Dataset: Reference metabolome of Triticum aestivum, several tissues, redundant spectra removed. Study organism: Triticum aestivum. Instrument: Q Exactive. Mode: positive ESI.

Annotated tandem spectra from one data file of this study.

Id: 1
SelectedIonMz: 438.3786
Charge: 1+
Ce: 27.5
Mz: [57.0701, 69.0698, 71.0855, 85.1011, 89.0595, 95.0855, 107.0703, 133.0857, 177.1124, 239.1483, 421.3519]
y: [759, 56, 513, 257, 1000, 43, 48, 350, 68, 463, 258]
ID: Ion C23H52NO6+, likely [M+NH4]+ of C23H48O6; structure open. Likely class: Organooxygen compounds.
Annotated peaks: 421.3519 C23H49O6+ loss of NH3; 239.1483 C10H23O6+; 107.0703 C4H11O3+; 95.0855 C7H11+; 85.1011 C6H13+; 71.0855 C5H11+; 69.0698 C5H9+; 57.0701 C4H9+
Chance of each structure for C23H48O6 [M+NH4]+: 2-[2-[2-[2-(2-tridecoxyethoxy)ethoxy]ethoxy]ethoxy]ethanol, CCCCCCCCCCCCCOCCOCCOCCOCCOCCO (30%); something else (70%)

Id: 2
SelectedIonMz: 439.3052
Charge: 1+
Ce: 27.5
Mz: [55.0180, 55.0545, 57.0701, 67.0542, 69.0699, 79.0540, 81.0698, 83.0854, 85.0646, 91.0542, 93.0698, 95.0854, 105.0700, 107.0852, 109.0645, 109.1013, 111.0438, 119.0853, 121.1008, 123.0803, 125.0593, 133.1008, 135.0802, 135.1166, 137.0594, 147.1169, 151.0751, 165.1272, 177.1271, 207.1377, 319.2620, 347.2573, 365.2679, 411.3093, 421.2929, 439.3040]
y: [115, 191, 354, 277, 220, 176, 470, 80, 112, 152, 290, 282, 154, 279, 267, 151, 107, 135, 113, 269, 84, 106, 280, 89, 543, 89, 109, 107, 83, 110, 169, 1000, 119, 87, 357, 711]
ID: Ion formula C25H43O6+; adduct and structure open.
Annotated peaks: 439.3040 precursor; 421.2929 C25H41O5+ loss of H2O; 411.3093 C24H43O5+ loss of CO; 365.2679 C22H37O4+ loss of C3H6O2; 347.2573 C22H35O3+ loss of C3H8O3; 319.2620 C21H35O2+; 207.1377 C13H19O2+; 177.1271 C12H17O+; 165.1272 C11H17O+; 151.0751 C9H11O2+; 147.1169 C11H15+; 137.0594 C8H9O2+; 135.1166 C10H15+; 135.0802 C9H11O+; 133.1008 C10H13+; 125.0593 C7H9O2+; 123.0803 C8H11O+; 121.1008 C9H13+; 119.0853 C9H11+; 111.0438 C6H7O2+; 109.1013 C8H13+; 109.0645 C7H9O+; 107.0852 C8H11+; 105.0700 C8H9+; 95.0854 C7H11+; 93.0698 C7H9+; 91.0542 C7H7+; 85.0646 C5H9O+; 83.0854 C6H11+; 81.0698 C6H9+; 79.0540 C6H7+; 69.0699 C5H9+; 67.0542 C5H7+; 57.0701 C4H9+; 55.0545 C4H7+; 55.0180 C3H3O+

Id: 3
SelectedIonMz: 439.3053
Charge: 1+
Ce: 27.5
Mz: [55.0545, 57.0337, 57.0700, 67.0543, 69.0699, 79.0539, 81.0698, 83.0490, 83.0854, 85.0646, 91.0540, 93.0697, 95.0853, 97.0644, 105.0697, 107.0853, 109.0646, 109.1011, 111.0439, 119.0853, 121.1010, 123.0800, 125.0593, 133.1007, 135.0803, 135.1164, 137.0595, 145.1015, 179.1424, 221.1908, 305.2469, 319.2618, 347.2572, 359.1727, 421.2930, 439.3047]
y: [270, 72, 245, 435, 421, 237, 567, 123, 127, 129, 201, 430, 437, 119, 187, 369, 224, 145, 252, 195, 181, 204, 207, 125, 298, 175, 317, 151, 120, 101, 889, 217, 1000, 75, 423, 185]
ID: Ion formula C25H43O6+; adduct and structure open.
Annotated peaks: 439.3047 precursor; 421.2930 C25H41O5+ loss of H2O; 347.2572 C22H35O3+ loss of C3H8O3; 319.2618 C21H35O2+; 305.2469 C20H33O2+; 179.1424 C12H19O+; 145.1015 C11H13+; 137.0595 C8H9O2+; 135.1164 C10H15+; 135.0803 C9H11O+; 133.1007 C10H13+; 125.0593 C7H9O2+; 123.0800 C8H11O+; 121.1010 C9H13+; 119.0853 C9H11+; 111.0439 C6H7O2+; 109.1011 C8H13+; 109.0646 C7H9O+; 107.0853 C8H11+; 105.0697 C8H9+; 97.0644 C6H9O+; 95.0853 C7H11+; 93.0697 C7H9+; 91.0540 C7H7+; 85.0646 C5H9O+; 83.0854 C6H11+; 83.0490 C5H7O+; 81.0698 C6H9+; 79.0539 C6H7+; 69.0699 C5H9+; 67.0543 C5H7+; 57.0700 C4H9+; 57.0337 C3H5O+; 55.0545 C4H7+

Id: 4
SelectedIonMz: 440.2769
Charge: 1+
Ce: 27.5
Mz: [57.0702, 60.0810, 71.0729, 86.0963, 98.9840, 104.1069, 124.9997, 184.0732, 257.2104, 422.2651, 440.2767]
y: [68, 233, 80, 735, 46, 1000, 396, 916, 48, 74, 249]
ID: Fragments are those of a lysophosphatidylcholine. Mass fits LPC 12:0, C20H42NO7P, as [M+H]+.
Annotated peaks: 440.2767 precursor; 422.2651 C20H41NO6P+ loss of H2O; 257.2104 C15H29O3+; 184.0732 C5H15NO4P+; 124.9997 C2H6O4P+; 104.1069 C5H14NO+; 98.9840 H4O4P+; 86.0963 C5H12N+; 60.0810 C3H10N+; 57.0702 C4H9+

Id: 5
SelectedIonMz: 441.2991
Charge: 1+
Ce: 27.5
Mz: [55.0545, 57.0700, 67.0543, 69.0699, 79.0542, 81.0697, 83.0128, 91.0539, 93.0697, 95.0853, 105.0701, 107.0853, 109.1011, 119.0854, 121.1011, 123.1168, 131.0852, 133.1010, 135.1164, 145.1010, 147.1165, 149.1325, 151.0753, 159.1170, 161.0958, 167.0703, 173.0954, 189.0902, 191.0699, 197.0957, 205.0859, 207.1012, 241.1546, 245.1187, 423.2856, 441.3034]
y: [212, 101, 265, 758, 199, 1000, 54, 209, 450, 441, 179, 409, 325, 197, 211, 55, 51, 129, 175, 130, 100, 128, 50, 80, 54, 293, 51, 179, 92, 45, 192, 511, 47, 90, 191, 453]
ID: Precursor ion composition C28H41O4+; no structure assigned.
Annotated peaks: 441.3034 precursor; 207.1012 C12H15O3+; 205.0859 C12H13O3+; 197.0957 C14H13O+; 191.0699 C11H11O3+; 189.0902 C12H13O2+; 173.0954 C12H13O+; 167.0703 C9H11O3+; 161.0958 C11H13O+; 159.1170 C12H15+; 151.0753 C9H11O2+; 149.1325 C11H17+; 147.1165 C11H15+; 145.1010 C11H13+; 135.1164 C10H15+; 133.1010 C10H13+; 131.0852 C10H11+; 123.1168 C9H15+; 121.1011 C9H13+; 119.0854 C9H11+; 109.1011 C8H13+; 107.0853 C8H11+; 105.0701 C8H9+; 95.0853 C7H11+; 93.0697 C7H9+; 91.0539 C7H7+; 83.0128 C4H3O2+; 81.0697 C6H9+; 79.0542 C6H7+; 69.0699 C5H9+; 67.0543 C5H7+; 57.0700 C4H9+; 55.0545 C4H7+

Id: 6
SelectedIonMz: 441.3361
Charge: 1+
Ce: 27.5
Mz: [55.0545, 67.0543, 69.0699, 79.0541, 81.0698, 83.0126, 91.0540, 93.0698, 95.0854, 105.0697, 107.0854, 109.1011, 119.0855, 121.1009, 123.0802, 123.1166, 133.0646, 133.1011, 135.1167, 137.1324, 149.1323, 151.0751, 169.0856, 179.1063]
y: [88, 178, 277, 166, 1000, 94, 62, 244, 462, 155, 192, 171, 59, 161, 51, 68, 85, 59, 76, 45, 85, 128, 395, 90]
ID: Ion formula C29H45O3+; adduct and structure open.
Annotated peaks: 179.1063 C11H15O2+; 169.0856 C9H13O3+; 151.0751 C9H11O2+; 149.1323 C11H17+; 137.1324 C10H17+; 135.1167 C10H15+; 133.1011 C10H13+; 133.0646 C9H9O+; 123.1166 C9H15+; 123.0802 C8H11O+; 121.1009 C9H13+; 119.0855 C9H11+; 109.1011 C8H13+; 107.0854 C8H11+; 105.0697 C8H9+; 95.0854 C7H11+; 93.0698 C7H9+; 91.0540 C7H7+; 83.0126 C4H3O2+; 81.0698 C6H9+; 79.0541 C6H7+; 69.0699 C5H9+; 67.0543 C5H7+; 55.0545 C4H7+

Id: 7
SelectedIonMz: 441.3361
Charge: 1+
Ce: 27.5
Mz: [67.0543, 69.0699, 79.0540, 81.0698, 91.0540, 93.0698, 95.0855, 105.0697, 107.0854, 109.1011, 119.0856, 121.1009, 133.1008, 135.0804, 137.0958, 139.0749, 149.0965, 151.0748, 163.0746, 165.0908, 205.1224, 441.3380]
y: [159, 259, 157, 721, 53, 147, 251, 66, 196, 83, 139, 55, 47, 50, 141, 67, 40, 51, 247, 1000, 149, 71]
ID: Ion formula C29H45O3+; adduct and structure open.
Annotated peaks: 441.3380 precursor; 205.1224 C13H17O2+; 165.0908 C10H13O2+; 163.0746 C10H11O2+; 151.0748 C9H11O2+; 149.0965 C10H13O+; 139.0749 C8H11O2+; 137.0958 C9H13O+; 135.0804 C9H11O+; 133.1008 C10H13+; 121.1009 C9H13+; 119.0856 C9H11+; 109.1011 C8H13+; 107.0854 C8H11+; 105.0697 C8H9+; 95.0855 C7H11+; 93.0698 C7H9+; 91.0540 C7H7+; 81.0698 C6H9+; 79.0540 C6H7+; 69.0699 C5H9+; 67.0543 C5H7+

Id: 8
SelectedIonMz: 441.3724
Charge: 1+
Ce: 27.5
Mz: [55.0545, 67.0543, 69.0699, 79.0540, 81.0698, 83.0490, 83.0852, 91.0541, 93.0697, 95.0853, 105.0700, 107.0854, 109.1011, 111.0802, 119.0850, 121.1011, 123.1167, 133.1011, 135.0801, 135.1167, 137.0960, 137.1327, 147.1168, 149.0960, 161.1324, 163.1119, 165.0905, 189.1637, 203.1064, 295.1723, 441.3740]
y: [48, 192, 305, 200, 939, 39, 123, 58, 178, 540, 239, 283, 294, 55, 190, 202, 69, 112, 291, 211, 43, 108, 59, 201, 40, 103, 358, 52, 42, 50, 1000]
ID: Ion C30H49O2+, likely [M+H]+ of C30H48O2; structure open.
Annotated peaks: 441.3740 precursor; 203.1064 C13H15O2+; 189.1637 C14H21+; 165.0905 C10H13O2+; 163.1119 C11H15O+; 161.1324 C12H17+; 149.0960 C10H13O+; 147.1168 C11H15+; 137.1327 C10H17+; 137.0960 C9H13O+; 135.1167 C10H15+; 135.0801 C9H11O+; 133.1011 C10H13+; 123.1167 C9H15+; 121.1011 C9H13+; 119.0850 C9H11+; 111.0802 C7H11O+; 109.1011 C8H13+; 107.0854 C8H11+; 105.0700 C8H9+; 95.0853 C7H11+; 93.0697 C7H9+; 91.0541 C7H7+; 83.0852 C6H11+; 83.0490 C5H7O+; 81.0698 C6H9+; 79.0540 C6H7+; 69.0699 C5H9+; 67.0543 C5H7+; 55.0545 C4H7+
Chance of each structure for C30H48O2 [M+H]+: allobetulone, CC1(C)CCC23CCC4(C)C(CCC5C6(C)CCC(=O)C(C)(C)C6CCC54C)C2C1OC3 (8%); Canophyllal, CC1C(=O)CCC2C1(C)CCC1C2(C)CCC2(C)C3CC(C)(C)CCC3(C=O)CCC12C (6%); something else (86%)
